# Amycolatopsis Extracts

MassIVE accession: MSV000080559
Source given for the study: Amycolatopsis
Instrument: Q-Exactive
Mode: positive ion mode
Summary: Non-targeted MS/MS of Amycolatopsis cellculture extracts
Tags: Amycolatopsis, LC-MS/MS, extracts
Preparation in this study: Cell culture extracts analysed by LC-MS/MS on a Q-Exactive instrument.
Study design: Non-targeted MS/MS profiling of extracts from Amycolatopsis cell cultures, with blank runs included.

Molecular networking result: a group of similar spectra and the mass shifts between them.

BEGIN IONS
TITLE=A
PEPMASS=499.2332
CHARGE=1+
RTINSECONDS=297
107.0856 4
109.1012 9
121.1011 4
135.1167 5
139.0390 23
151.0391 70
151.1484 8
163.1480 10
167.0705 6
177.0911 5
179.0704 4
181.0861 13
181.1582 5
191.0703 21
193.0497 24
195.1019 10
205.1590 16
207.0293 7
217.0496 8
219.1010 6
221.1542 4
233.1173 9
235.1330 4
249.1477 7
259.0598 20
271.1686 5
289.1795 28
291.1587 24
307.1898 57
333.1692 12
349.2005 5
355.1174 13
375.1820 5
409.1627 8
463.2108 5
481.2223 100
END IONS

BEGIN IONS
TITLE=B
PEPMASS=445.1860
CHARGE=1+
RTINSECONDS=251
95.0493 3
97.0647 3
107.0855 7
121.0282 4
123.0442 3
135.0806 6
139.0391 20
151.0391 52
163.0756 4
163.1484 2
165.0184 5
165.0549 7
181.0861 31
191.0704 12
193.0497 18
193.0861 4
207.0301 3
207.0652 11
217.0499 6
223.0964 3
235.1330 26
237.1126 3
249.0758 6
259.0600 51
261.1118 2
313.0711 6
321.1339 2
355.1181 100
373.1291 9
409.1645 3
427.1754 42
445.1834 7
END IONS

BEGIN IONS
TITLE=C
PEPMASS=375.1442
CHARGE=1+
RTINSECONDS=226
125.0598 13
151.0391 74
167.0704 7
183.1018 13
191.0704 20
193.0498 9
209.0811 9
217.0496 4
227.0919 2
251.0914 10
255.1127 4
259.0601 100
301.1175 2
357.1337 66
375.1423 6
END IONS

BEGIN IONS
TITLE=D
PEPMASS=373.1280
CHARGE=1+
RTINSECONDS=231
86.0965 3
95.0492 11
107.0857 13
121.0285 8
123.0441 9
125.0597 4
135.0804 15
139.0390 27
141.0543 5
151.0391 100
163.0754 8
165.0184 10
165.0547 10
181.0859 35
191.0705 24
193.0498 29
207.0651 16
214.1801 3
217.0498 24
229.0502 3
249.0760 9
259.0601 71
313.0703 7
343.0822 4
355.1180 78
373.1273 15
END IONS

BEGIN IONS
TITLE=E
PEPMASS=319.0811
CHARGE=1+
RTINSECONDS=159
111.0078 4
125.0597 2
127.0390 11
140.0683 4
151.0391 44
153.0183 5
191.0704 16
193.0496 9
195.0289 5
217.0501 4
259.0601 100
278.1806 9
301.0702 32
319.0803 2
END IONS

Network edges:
C - E: 56.0631 (+C4H8)
D - E: 54.0469 (+C4H6)
B - D: 72.0580 (+C4H8O)
A - D: 126.1052 (+C8H14O)

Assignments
E: Level 2: Octoketide 4b | C16H14O7 | [M+H]+ | Cc1cc(O)cc2c1C(=O)CC(O)(Cc1cc(=O)cc(O)o1)O2. Belongs to Organoheterocyclic compounds > Benzopyrans.
C: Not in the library, but it fragments like Octoketide 4b (Cc1cc(O)cc2c1C(=O)CC(O)(Cc1cc(=O)cc(O)o1)O2) offset by +56.0626 = +C4H8. Ion C20H23O7+, neutral C20H22O7.
D: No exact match. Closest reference: Octoketide 4b, Cc1cc(O)cc2c1C(=O)CC(O)(Cc1cc(=O)cc(O)o1)O2 ([M+H]+ 319.0812), shifted by +54.0470 (+C4H6). So [M+H]+ of C20H20O7. The link is tentative.
B: The ion is C24H29O8+.
A: Ion formula probably C28H35O8+.
